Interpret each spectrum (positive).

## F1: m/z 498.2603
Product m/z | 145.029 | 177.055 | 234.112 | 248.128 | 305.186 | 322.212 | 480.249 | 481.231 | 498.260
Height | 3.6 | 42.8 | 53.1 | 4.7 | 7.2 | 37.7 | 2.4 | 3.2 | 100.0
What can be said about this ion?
[M+H]+ of C27H35N3O6. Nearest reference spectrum Di-feruloyl-spermidine, Oc1ccc(C=CC(=O)NCCCCNCCCNC(=O)C=Cc2ccc(O)c(OC)c2)cc1OC; the fit is partial, so an isomer is as likely. Belongs to Phenols. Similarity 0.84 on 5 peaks. Retention 4.2 min.
Fragment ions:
- m/z 498.260 C27H36N3O6+ precursor
- m/z 322.212 C17H28N3O3+
- m/z 305.186 C17H25N2O3+
- m/z 234.112 C13H16NO3+
- m/z 177.055 C10H9O3+
- m/z 145.029 C9H5O2+

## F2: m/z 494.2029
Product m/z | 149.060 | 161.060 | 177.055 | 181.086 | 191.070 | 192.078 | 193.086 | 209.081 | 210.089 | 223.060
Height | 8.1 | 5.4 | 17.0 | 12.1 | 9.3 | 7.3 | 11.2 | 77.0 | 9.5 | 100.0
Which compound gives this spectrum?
Likely formula C24H28O10 ([M+NH4]+, ion C24H32NO10+). (p = 0.99). Retention 4.2 min.
Fragment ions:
- m/z 223.060 C11H11O5+
- m/z 209.081 C11H13O4+
- m/z 193.086 C11H13O3+
- m/z 191.070 C11H11O3+
- m/z 181.086 C10H13O3+
- m/z 177.055 C10H9O3+
- m/z 161.060 C10H9O2+
- m/z 149.060 C9H9O2+
Structure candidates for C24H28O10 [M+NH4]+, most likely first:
- 8% COc1cc(C(=O)C(COC(C)=O)Oc2c(OC)cc(C)cc2OC)cc(OC)c1OC(C)=O
- 4% COc1cc(C(OC(C)=O)C(C)Oc2c(OC)cc(C=CC(=O)O)cc2OC)cc(OC)c1O (in silico)
- 88% other

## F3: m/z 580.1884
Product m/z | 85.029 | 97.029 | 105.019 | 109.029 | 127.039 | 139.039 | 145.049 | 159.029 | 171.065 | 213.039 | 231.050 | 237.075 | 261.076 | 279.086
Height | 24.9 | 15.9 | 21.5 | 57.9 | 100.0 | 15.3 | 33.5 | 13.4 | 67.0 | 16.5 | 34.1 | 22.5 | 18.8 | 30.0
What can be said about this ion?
Likely formula C23H30O16 ([M+NH4]+, ion C23H34NO16+). (p = 0.99). Retention 4.1 min.
Fragment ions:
- m/z 279.086 C14H15O6+
- m/z 261.076 C14H13O5+
- m/z 237.075 C12H13O5+
- m/z 231.050 C9H11O7+
- m/z 213.039 C9H9O6+
- m/z 171.065 C8H11O4+
- m/z 159.029 C6H7O5+
- m/z 145.049 C6H9O4+
- m/z 139.039 C7H7O3+
- m/z 109.029 C6H5O2+
- m/z 105.019 C3H5O4+
- m/z 97.029 C5H5O2+
- m/z 85.029 C4H5O2+

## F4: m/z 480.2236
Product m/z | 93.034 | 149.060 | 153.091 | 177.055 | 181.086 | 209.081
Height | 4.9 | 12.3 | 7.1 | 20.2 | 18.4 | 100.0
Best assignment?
Likely formula C24H30O9 ([M+NH4]+, ion C24H34NO9+). (p = 0.97). Retention 4.1 min.
Fragment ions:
- m/z 209.081 C11H13O4+
- m/z 181.086 C10H13O3+
- m/z 177.055 C10H9O3+
- m/z 153.091 C9H13O2+
- m/z 149.060 C9H9O2+
- m/z 93.034 C6H5O+

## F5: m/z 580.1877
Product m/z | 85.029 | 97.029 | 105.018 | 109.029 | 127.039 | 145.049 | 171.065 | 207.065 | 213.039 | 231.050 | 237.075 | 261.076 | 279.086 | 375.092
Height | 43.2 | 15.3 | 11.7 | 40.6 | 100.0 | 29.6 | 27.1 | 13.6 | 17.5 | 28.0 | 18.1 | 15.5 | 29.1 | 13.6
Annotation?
The ion is C23H34NO16+. (p = 1.00). Retention 4.1 min.
Fragment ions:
- m/z 375.092 C15H19O11+
- m/z 279.086 C14H15O6+
- m/z 261.076 C14H13O5+
- m/z 237.075 C12H13O5+
- m/z 231.050 C9H11O7+
- m/z 213.039 C9H9O6+
- m/z 207.065 C11H11O4+
- m/z 171.065 C8H11O4+
- m/z 145.049 C6H9O4+
- m/z 109.029 C6H5O2+
- m/z 105.018 C3H5O4+
- m/z 97.029 C5H5O2+
- m/z 85.029 C4H5O2+

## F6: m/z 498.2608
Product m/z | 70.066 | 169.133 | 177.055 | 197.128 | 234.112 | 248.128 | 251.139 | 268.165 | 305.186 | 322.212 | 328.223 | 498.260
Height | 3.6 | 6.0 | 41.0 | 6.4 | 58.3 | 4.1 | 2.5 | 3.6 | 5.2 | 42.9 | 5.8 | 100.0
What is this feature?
Di-feruloyl-spermidine, COc1cc(C=CC(=O)NCCCCNCCCNC(=O)C=Cc2ccc(O)c(OC)c2)ccc1O or a close isomer (C27H35N3O6, [M+H]+). Likely class: Phenols. (p = 0.96). Retention 4.2 min.
Fragment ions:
- m/z 498.260 C27H36N3O6+ precursor
- m/z 328.223 C16H30N3O4+
- m/z 322.212 C17H28N3O3+
- m/z 305.186 C17H25N2O3+
- m/z 268.165 C13H22N3O3+
- m/z 251.139 C13H19N2O3+
- m/z 248.128 C14H18NO3+
- m/z 234.112 C13H16NO3+
- m/z 197.128 C10H17N2O2+
- m/z 177.055 C10H9O3+
- m/z 169.133 C9H17N2O+
- m/z 70.066 C4H8N+
Structure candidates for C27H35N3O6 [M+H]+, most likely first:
- 41% Di-feruloyl-spermidine, COc1cc(C=CC(=O)NCCCCNCCCNC(=O)C=Cc2ccc(O)c(OC)c2)ccc1O
- 14% COc1cc(C=CC(=O)NCCCN(CCCCN)C(=O)C=Cc2ccc(O)c(OC)c2)ccc1O
- 10% COc1cc(C=CC(=O)NCCCCN(CCCN)C(=O)C=Cc2ccc(O)c(OC)c2)ccc1O
- 35% other

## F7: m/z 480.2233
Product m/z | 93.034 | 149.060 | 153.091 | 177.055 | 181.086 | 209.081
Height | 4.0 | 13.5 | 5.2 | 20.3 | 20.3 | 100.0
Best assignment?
Likely formula C24H30O9 ([M+NH4]+, ion C24H34NO9+). (p = 0.96). Retention 4.0 min.
Fragment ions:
- m/z 209.081 C11H13O4+
- m/z 181.086 C10H13O3+
- m/z 177.055 C10H9O3+
- m/z 153.091 C9H13O2+
- m/z 149.060 C9H9O2+
- m/z 93.034 C6H5O+

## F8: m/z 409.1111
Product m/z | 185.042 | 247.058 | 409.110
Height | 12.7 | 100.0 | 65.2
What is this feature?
Likely formula C17H22O10 ([M+Na]+, ion C17H22NaO10+). Likely class: Organooxygen compounds. (p = 0.99). Retention 4.0 min.
Fragment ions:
- m/z 409.110 C17H22NaO10+ precursor
- m/z 247.058 C11H12NaO5+
- m/z 185.042 C6H10NaO5+
Structure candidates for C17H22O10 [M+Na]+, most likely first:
- 48% Sinapic acid O-glucoside, COc1cc(C=CC(=O)O)cc(OC)c1OC1OC(CO)C(O)C(O)C1O
- 3% Sinapoylhexoside, COc1cc(C=CC(=O)OC2OC(CO)C(O)C(O)C2O)cc(OC)c1O
- 49% other

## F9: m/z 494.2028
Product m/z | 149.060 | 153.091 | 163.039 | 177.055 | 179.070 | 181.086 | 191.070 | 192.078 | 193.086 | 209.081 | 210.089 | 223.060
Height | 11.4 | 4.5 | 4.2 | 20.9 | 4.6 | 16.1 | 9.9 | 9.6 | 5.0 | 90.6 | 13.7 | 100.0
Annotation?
Likely formula C24H28O10 ([M+NH4]+, ion C24H32NO10+). (p = 0.99). Retention 4.1 min.
Fragment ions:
- m/z 223.060 C11H11O5+
- m/z 210.089 C11H14O4+•
- m/z 209.081 C11H13O4+
- m/z 193.086 C11H13O3+
- m/z 191.070 C11H11O3+
- m/z 181.086 C10H13O3+
- m/z 179.070 C10H11O3+
- m/z 177.055 C10H9O3+
- m/z 163.039 C9H7O3+
- m/z 153.091 C9H13O2+
- m/z 149.060 C9H9O2+
Structure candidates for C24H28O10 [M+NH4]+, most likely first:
- 8% COc1cc(C(=O)C(COC(C)=O)Oc2c(OC)cc(C)cc2OC)cc(OC)c1OC(C)=O
- 4% COc1cc(C(OC(C)=O)C(C)Oc2c(OC)cc(C=CC(=O)O)cc2OC)cc(OC)c1O (in silico)
- 88% other

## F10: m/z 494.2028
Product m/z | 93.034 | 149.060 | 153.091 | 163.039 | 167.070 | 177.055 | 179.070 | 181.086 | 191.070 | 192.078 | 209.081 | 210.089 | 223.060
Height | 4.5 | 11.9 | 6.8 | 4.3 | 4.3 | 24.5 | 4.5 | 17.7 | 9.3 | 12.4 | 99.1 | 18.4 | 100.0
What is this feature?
Likely formula C24H28O10 ([M+NH4]+, ion C24H32NO10+). (p = 0.99). Retention 4.2 min.
Fragment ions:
- m/z 223.060 C11H11O5+
- m/z 210.089 C11H14O4+•
- m/z 209.081 C11H13O4+
- m/z 192.078 C11H12O3+•
- m/z 191.070 C11H11O3+
- m/z 181.086 C10H13O3+
- m/z 179.070 C10H11O3+
- m/z 177.055 C10H9O3+
- m/z 167.070 C9H11O3+
- m/z 163.039 C9H7O3+
- m/z 153.091 C9H13O2+
- m/z 149.060 C9H9O2+
- m/z 93.034 C6H5O+
Structure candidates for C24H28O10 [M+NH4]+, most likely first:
- 8% COc1cc(C(=O)C(COC(C)=O)Oc2c(OC)cc(C)cc2OC)cc(OC)c1OC(C)=O
- 4% COc1cc(C(OC(C)=O)C(C)Oc2c(OC)cc(C=CC(=O)O)cc2OC)cc(OC)c1O (in silico)
- 88% other

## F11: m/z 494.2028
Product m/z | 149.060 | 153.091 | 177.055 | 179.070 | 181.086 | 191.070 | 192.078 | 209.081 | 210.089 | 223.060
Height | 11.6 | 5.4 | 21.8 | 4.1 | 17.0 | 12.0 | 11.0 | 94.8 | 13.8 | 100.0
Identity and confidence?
Likely formula C24H28O10 ([M+NH4]+, ion C24H32NO10+). (p = 0.99). Retention 4.1 min.
Fragment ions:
- m/z 223.060 C11H11O5+
- m/z 210.089 C11H14O4+•
- m/z 209.081 C11H13O4+
- m/z 192.078 C11H12O3+•
- m/z 191.070 C11H11O3+
- m/z 181.086 C10H13O3+
- m/z 179.070 C10H11O3+
- m/z 177.055 C10H9O3+
- m/z 153.091 C9H13O2+
- m/z 149.060 C9H9O2+
Structure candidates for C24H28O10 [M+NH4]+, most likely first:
- 8% COc1cc(C(=O)C(COC(C)=O)Oc2c(OC)cc(C)cc2OC)cc(OC)c1OC(C)=O
- 4% COc1cc(C(OC(C)=O)C(C)Oc2c(OC)cc(C=CC(=O)O)cc2OC)cc(OC)c1O (in silico)
- 88% other

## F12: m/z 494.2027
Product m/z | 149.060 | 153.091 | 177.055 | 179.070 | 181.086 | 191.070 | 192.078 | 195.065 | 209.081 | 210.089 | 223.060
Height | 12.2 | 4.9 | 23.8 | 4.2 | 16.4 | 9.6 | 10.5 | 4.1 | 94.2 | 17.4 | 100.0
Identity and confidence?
Likely formula C24H28O10 ([M+NH4]+, ion C24H32NO10+). (p = 0.99). Retention 4.1 min.
Fragment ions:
- m/z 223.060 C11H11O5+
- m/z 210.089 C11H14O4+•
- m/z 209.081 C11H13O4+
- m/z 195.065 C10H11O4+
- m/z 192.078 C11H12O3+•
- m/z 191.070 C11H11O3+
- m/z 181.086 C10H13O3+
- m/z 179.070 C10H11O3+
- m/z 177.055 C10H9O3+
- m/z 153.091 C9H13O2+
- m/z 149.060 C9H9O2+
Structure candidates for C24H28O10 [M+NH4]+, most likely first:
- 8% COc1cc(C(=O)C(COC(C)=O)Oc2c(OC)cc(C)cc2OC)cc(OC)c1OC(C)=O
- 4% COc1cc(C(OC(C)=O)C(C)Oc2c(OC)cc(C=CC(=O)O)cc2OC)cc(OC)c1O (in silico)
- 88% other

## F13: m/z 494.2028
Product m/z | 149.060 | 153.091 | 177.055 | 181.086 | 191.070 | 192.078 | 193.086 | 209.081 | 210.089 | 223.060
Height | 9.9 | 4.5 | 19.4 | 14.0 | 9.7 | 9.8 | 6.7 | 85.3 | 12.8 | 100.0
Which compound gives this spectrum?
Likely formula C24H28O10 ([M+NH4]+, ion C24H32NO10+). (p = 0.99). Retention 4.1 min.
Fragment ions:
- m/z 223.060 C11H11O5+
- m/z 210.089 C11H14O4+•
- m/z 209.081 C11H13O4+
- m/z 193.086 C11H13O3+
- m/z 191.070 C11H11O3+
- m/z 181.086 C10H13O3+
- m/z 177.055 C10H9O3+
- m/z 153.091 C9H13O2+
- m/z 149.060 C9H9O2+
Structure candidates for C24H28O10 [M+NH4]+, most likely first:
- 8% COc1cc(C(=O)C(COC(C)=O)Oc2c(OC)cc(C)cc2OC)cc(OC)c1OC(C)=O
- 4% COc1cc(C(OC(C)=O)C(C)Oc2c(OC)cc(C=CC(=O)O)cc2OC)cc(OC)c1O (in silico)
- 88% other

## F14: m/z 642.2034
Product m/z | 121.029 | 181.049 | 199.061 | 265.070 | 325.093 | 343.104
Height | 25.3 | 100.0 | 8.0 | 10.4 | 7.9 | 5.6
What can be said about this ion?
Likely formula C28H32O16 ([M+NH4]+, ion C28H36NO16+). Likely class: Tannins. (p = 0.86). Retention 4.0 min.
Fragment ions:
- m/z 343.104 C15H19O9+
- m/z 325.093 C15H17O8+
- m/z 265.070 C13H13O6+
- m/z 199.061 C9H11O5+
- m/z 181.049 C9H9O4+
- m/z 121.029 C7H5O2+
Structure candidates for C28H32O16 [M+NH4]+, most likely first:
- 21% COc1cc2cc(OC)c1OC1OC(COC(=O)c3ccc(cc3)OC3OC(COC2=O)C(O)C(O)C3O)C(O)C(O)C1O (in silico)
- 79% other

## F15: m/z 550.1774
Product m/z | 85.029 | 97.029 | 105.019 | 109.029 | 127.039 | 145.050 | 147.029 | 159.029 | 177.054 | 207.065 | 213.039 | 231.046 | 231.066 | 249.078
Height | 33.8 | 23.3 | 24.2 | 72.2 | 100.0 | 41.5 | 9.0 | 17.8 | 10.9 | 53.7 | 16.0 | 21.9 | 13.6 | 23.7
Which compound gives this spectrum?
The ion is C22H32NO15+. Likely class: Organooxygen compounds. (p = 0.99). Retention 4.1 min.
Fragment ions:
- m/z 249.078 C16H11NO2+•
- m/z 231.066 C13H11O4+
- m/z 213.039 C9H9O6+
- m/z 207.065 C11H11O4+
- m/z 177.054 C10H9O3+
- m/z 159.029 C6H7O5+
- m/z 147.029 C5H7O5+
- m/z 145.050 C6H9O4+
- m/z 109.029 C6H5O2+
- m/z 105.019 C3H5O4+
- m/z 97.029 C5H5O2+
- m/z 85.029 C4H5O2+

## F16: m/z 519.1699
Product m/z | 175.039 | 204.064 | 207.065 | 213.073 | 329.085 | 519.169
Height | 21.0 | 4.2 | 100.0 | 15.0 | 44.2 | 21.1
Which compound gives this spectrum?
Likely formula C20H32O14 ([M+Na]+, ion C20H32NaO14+). This ion alone may not settle the call. (p = 0.91). Retention 4.2 min.
Fragment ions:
- m/z 519.169 C20H32NaO14+ precursor
- m/z 329.085 C12H18NaO9+
- m/z 213.073 C8H14NaO5+
- m/z 207.065 C11H11O4+
- m/z 175.039 C10H7O3+

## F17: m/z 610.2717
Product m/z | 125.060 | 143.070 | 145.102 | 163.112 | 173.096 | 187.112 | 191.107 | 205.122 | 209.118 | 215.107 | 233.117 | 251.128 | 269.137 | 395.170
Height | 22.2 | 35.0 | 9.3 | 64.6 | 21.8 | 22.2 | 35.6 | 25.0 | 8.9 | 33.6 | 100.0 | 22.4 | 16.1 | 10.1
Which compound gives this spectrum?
Likely formula C26H40O15 ([M+NH4]+, ion C26H44NO15+). (p = 0.98). Retention 4.1 min.
Fragment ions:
- m/z 251.128 C14H19O4+
- m/z 233.117 C14H17O3+
- m/z 215.107 C14H15O2+
- m/z 209.118 C12H17O3+
- m/z 205.122 C13H17O2+
- m/z 191.107 C12H15O2+
- m/z 187.112 C13H15O+
- m/z 173.096 C12H13O+
- m/z 163.112 C11H15O+
- m/z 145.102 C11H13+
- m/z 143.070 C7H11O3+
- m/z 125.060 C7H9O2+

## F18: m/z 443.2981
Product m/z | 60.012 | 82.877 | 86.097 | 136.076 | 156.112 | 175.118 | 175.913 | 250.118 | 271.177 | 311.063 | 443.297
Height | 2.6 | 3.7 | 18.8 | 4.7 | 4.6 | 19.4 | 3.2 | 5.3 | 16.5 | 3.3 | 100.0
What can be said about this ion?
Likely formula C20H38N6O5 ([M+H]+, ion C20H39N6O5+). (p = 0.96). Retention 4.1 min.
Fragment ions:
- m/z 443.297 C20H39N6O5+ precursor
- m/z 271.177 C12H23N4O3+
- m/z 175.118 C6H15N4O2+
- m/z 156.112 C7H14N3O+
- m/z 136.076 C8H10NO+
- m/z 86.097 C5H12N+
Structure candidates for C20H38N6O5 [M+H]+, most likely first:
- 10% Leupeptin acid, CC(=O)NC(CC(C)C)C(=O)NC(CC(C)C)C(=O)NC(CCCN=C(N)N)C(=O)O
- 90% other

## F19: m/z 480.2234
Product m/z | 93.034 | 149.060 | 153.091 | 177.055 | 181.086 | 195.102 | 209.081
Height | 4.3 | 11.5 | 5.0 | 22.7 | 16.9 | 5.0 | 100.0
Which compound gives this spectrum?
Likely formula C24H30O9 ([M+NH4]+, ion C24H34NO9+). (p = 0.95). Retention 4.2 min.
Fragment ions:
- m/z 209.081 C11H13O4+
- m/z 195.102 C11H15O3+
- m/z 181.086 C10H13O3+
- m/z 177.055 C10H9O3+
- m/z 153.091 C9H13O2+
- m/z 149.060 C9H9O2+
- m/z 93.034 C6H5O+

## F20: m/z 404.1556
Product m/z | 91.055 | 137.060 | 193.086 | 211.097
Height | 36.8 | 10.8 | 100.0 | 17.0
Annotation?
Likely formula C17H22O10 ([M+NH4]+, ion C17H26NO10+). Likely class: Organooxygen compounds. (p = 1.00). Retention 4.2 min.
Fragment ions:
- m/z 211.097 C11H15O4+
- m/z 193.086 C11H13O3+
- m/z 137.060 C8H9O2+
- m/z 91.055 C7H7+
Structure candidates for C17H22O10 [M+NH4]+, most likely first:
- 7% O=C(Cc1ccccc1)OCC(CO)OC1OC(C(=O)O)C(O)C(O)C1O (in silico)
- 4% O=C(Cc1ccccc1)OCC(O)COC1OC(C(=O)O)C(O)C(O)C1O (in silico)
- 89% other

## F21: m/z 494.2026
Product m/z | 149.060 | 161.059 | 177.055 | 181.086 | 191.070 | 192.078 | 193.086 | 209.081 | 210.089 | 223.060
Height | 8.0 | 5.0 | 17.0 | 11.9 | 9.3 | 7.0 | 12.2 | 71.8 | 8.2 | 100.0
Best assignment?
Likely formula C24H28O10 ([M+NH4]+, ion C24H32NO10+). (p = 0.99). Retention 4.2 min.
Fragment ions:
- m/z 223.060 C11H11O5+
- m/z 209.081 C11H13O4+
- m/z 193.086 C11H13O3+
- m/z 191.070 C11H11O3+
- m/z 181.086 C10H13O3+
- m/z 177.055 C10H9O3+
- m/z 161.059 C10H9O2+
- m/z 149.060 C9H9O2+
Structure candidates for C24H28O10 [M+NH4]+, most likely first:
- 8% COc1cc(C(=O)C(COC(C)=O)Oc2c(OC)cc(C)cc2OC)cc(OC)c1OC(C)=O
- 4% COc1cc(C(OC(C)=O)C(C)Oc2c(OC)cc(C=CC(=O)O)cc2OC)cc(OC)c1O (in silico)
- 88% other

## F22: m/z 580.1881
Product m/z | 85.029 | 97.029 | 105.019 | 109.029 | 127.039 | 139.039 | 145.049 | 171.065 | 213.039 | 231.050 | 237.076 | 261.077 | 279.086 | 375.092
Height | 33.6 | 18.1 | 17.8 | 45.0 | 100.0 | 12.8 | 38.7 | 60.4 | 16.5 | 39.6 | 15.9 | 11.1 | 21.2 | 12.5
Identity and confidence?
Likely formula C23H30O16 ([M+NH4]+, ion C23H34NO16+). (p = 0.99). Retention 4.2 min.
Fragment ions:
- m/z 375.092 C15H19O11+
- m/z 279.086 C14H15O6+
- m/z 261.077 C14H13O5+
- m/z 237.076 C12H13O5+
- m/z 231.050 C9H11O7+
- m/z 213.039 C9H9O6+
- m/z 171.065 C8H11O4+
- m/z 145.049 C6H9O4+
- m/z 139.039 C7H7O3+
- m/z 109.029 C6H5O2+
- m/z 105.019 C3H5O4+
- m/z 97.029 C5H5O2+
- m/z 85.029 C4H5O2+

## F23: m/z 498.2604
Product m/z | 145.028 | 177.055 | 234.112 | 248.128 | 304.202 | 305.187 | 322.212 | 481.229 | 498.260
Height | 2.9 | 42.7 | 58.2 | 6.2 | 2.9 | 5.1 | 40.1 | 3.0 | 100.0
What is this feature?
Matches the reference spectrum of Di-feruloyl-spermidine. Formula C27H35N3O6, ion [M+H]+, structure COc1cc(C=CC(=O)NCCCCNCCCNC(=O)C=Cc2ccc(O)c(OC)c2)ccc1O. Class: Benzenoids / Phenols. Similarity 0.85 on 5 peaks. Retention 4.2 min.
Fragment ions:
- m/z 498.260 C27H36N3O6+ precursor
- m/z 322.212 C17H28N3O3+
- m/z 305.187 C17H25N2O3+
- m/z 234.112 C13H16NO3+ from *CCCNC(=O)C=Cc1ccc(O)c(OC)c1
- m/z 177.055 C10H9O3+ feruloyl acylium
- m/z 145.028 C9H5O2+

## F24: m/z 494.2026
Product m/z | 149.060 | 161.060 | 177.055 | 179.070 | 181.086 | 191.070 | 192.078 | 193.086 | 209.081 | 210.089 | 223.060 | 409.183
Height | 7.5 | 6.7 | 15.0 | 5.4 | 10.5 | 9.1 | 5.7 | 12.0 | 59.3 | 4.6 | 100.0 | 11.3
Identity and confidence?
Likely formula C24H28O10 ([M+NH4]+, ion C24H32NO10+). (p = 0.97). Retention 4.2 min.
Fragment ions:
- m/z 223.060 C11H11O5+
- m/z 209.081 C11H13O4+
- m/z 193.086 C11H13O3+
- m/z 191.070 C11H11O3+
- m/z 181.086 C10H13O3+
- m/z 179.070 C10H11O3+
- m/z 177.055 C10H9O3+
- m/z 161.060 C10H9O2+
- m/z 149.060 C9H9O2+
Structure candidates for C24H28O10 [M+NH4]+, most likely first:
- 8% COc1cc(C(=O)C(COC(C)=O)Oc2c(OC)cc(C)cc2OC)cc(OC)c1OC(C)=O
- 4% COc1cc(C(OC(C)=O)C(C)Oc2c(OC)cc(C=CC(=O)O)cc2OC)cc(OC)c1O (in silico)
- 88% other

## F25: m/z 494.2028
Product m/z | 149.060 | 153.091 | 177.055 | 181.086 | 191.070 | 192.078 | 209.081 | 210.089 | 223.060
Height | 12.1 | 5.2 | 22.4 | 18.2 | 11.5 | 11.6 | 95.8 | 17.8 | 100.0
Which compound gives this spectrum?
Likely formula C24H28O10 ([M+NH4]+, ion C24H32NO10+). (p = 0.99). Retention 4.1 min.
Fragment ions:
- m/z 223.060 C11H11O5+
- m/z 210.089 C11H14O4+•
- m/z 209.081 C11H13O4+
- m/z 192.078 C11H12O3+•
- m/z 191.070 C11H11O3+
- m/z 181.086 C10H13O3+
- m/z 177.055 C10H9O3+
- m/z 153.091 C9H13O2+
- m/z 149.060 C9H9O2+
Structure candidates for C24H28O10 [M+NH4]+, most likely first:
- 8% COc1cc(C(=O)C(COC(C)=O)Oc2c(OC)cc(C)cc2OC)cc(OC)c1OC(C)=O
- 4% COc1cc(C(OC(C)=O)C(C)Oc2c(OC)cc(C=CC(=O)O)cc2OC)cc(OC)c1O (in silico)
- 88% other

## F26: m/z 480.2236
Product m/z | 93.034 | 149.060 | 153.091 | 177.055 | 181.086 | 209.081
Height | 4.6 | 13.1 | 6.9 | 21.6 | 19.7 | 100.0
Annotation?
Likely formula C24H30O9 ([M+NH4]+, ion C24H34NO9+). (p = 0.97). Retention 4.1 min.
Fragment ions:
- m/z 209.081 C11H13O4+
- m/z 181.086 C10H13O3+
- m/z 177.055 C10H9O3+
- m/z 153.091 C9H13O2+
- m/z 149.060 C9H9O2+
- m/z 93.034 C6H5O+

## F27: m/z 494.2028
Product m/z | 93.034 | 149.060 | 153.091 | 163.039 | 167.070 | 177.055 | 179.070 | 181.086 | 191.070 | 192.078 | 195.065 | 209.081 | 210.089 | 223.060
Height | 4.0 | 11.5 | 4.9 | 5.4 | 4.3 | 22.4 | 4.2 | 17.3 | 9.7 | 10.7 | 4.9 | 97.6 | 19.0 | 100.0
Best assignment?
Likely formula C24H28O10 ([M+NH4]+, ion C24H32NO10+). (p = 0.99). Retention 4.0 min.
Fragment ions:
- m/z 223.060 C11H11O5+
- m/z 210.089 C11H14O4+•
- m/z 209.081 C11H13O4+
- m/z 195.065 C10H11O4+
- m/z 192.078 C11H12O3+•
- m/z 191.070 C11H11O3+
- m/z 181.086 C10H13O3+
- m/z 179.070 C10H11O3+
- m/z 177.055 C10H9O3+
- m/z 167.070 C9H11O3+
- m/z 163.039 C9H7O3+
- m/z 153.091 C9H13O2+
- m/z 149.060 C9H9O2+
- m/z 93.034 C6H5O+
Structure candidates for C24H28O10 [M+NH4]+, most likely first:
- 8% COc1cc(C(=O)C(COC(C)=O)Oc2c(OC)cc(C)cc2OC)cc(OC)c1OC(C)=O
- 4% COc1cc(C(OC(C)=O)C(C)Oc2c(OC)cc(C=CC(=O)O)cc2OC)cc(OC)c1O (in silico)
- 88% other

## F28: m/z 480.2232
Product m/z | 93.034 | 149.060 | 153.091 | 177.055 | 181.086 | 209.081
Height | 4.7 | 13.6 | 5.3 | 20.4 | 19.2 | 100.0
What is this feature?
Likely formula C24H30O9 ([M+NH4]+, ion C24H34NO9+). (p = 0.96). Retention 4.0 min.
Fragment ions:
- m/z 209.081 C11H13O4+
- m/z 181.086 C10H13O3+
- m/z 177.055 C10H9O3+
- m/z 153.091 C9H13O2+
- m/z 149.060 C9H9O2+
- m/z 93.034 C6H5O+

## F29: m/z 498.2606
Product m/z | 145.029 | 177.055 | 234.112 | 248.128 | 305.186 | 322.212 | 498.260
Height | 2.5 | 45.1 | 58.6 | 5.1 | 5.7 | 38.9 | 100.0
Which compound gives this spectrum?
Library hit: Di-feruloyl-spermidine; C27H35N3O6; [M+H]+; COc1cc(C=CC(=O)NCCCCNCCCNC(=O)C=Cc2ccc(O)c(OC)c2)ccc1O. Compound class: Phenols. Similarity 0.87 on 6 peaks. Retention 4.2 min.
Fragment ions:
- m/z 498.260 C27H36N3O6+ precursor
- m/z 322.212 C17H28N3O3+
- m/z 305.186 C17H25N2O3+
- m/z 234.112 C13H16NO3+ from *CCCNC(=O)C=Cc1ccc(O)c(OC)c1
- m/z 177.055 C10H9O3+ feruloyl acylium
- m/z 145.029 C9H5O2+

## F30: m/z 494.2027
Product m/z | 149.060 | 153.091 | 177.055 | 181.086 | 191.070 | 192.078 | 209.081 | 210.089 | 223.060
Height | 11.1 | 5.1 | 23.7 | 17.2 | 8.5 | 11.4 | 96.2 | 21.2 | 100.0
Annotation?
Likely formula C24H28O10 ([M+NH4]+, ion C24H32NO10+). (p = 0.99). Retention 4.0 min.
Fragment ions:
- m/z 223.060 C11H11O5+
- m/z 210.089 C11H14O4+•
- m/z 209.081 C11H13O4+
- m/z 192.078 C11H12O3+•
- m/z 191.070 C11H11O3+
- m/z 181.086 C10H13O3+
- m/z 177.055 C10H9O3+
- m/z 153.091 C9H13O2+
- m/z 149.060 C9H9O2+
Structure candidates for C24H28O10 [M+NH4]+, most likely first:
- 8% COc1cc(C(=O)C(COC(C)=O)Oc2c(OC)cc(C)cc2OC)cc(OC)c1OC(C)=O
- 4% COc1cc(C(OC(C)=O)C(C)Oc2c(OC)cc(C=CC(=O)O)cc2OC)cc(OC)c1O (in silico)
- 88% other

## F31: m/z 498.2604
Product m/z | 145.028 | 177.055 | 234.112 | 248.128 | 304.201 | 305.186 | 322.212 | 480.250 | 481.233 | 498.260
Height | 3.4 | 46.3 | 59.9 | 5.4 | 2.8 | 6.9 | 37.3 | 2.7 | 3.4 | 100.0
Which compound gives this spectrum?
Level 3: C27H35N3O6 | [M+H]+ | Di-feruloyl-spermidine or isomer | COc1cc(C=CC(=O)NCCCCNCCCNC(=O)C=Cc2ccc(O)c(OC)c2)ccc1O. (Benzenoids > Phenols). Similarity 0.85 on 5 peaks. Retention 4.2 min.
Fragment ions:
- m/z 498.260 C27H36N3O6+ precursor
- m/z 322.212 C17H28N3O3+
- m/z 305.186 C17H25N2O3+
- m/z 234.112 C13H16NO3+
- m/z 177.055 C10H9O3+
- m/z 145.028 C9H5O2+

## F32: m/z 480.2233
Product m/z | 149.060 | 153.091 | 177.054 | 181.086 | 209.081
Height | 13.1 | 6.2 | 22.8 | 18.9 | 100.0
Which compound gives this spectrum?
Likely formula C24H30O9 ([M+NH4]+, ion C24H34NO9+). (p = 0.96). Retention 4.0 min.
Fragment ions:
- m/z 209.081 C11H13O4+
- m/z 181.086 C10H13O3+
- m/z 177.054 C10H9O3+
- m/z 153.091 C9H13O2+
- m/z 149.060 C9H9O2+

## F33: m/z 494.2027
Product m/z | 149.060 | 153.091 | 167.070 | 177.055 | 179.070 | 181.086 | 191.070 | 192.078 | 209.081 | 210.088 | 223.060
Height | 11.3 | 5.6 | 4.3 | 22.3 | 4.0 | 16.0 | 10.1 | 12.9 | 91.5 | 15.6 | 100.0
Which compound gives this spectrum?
Likely formula C24H28O10 ([M+NH4]+, ion C24H32NO10+). (p = 0.99). Retention 4.0 min.
Fragment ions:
- m/z 223.060 C11H11O5+
- m/z 210.088 C11H14O4+•
- m/z 209.081 C11H13O4+
- m/z 192.078 C11H12O3+•
- m/z 191.070 C11H11O3+
- m/z 181.086 C10H13O3+
- m/z 179.070 C10H11O3+
- m/z 177.055 C10H9O3+
- m/z 167.070 C9H11O3+
- m/z 153.091 C9H13O2+
- m/z 149.060 C9H9O2+
Structure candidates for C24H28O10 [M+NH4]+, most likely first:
- 8% COc1cc(C(=O)C(COC(C)=O)Oc2c(OC)cc(C)cc2OC)cc(OC)c1OC(C)=O
- 4% COc1cc(C(OC(C)=O)C(C)Oc2c(OC)cc(C=CC(=O)O)cc2OC)cc(OC)c1O (in silico)
- 88% other

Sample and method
Source: Ananas comosus
Acquired on: Orbitrap Fusion
Setting: botanical garden, adult live plants
Material: leaf
Dataset: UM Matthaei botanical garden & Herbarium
Tags: Plant peptides
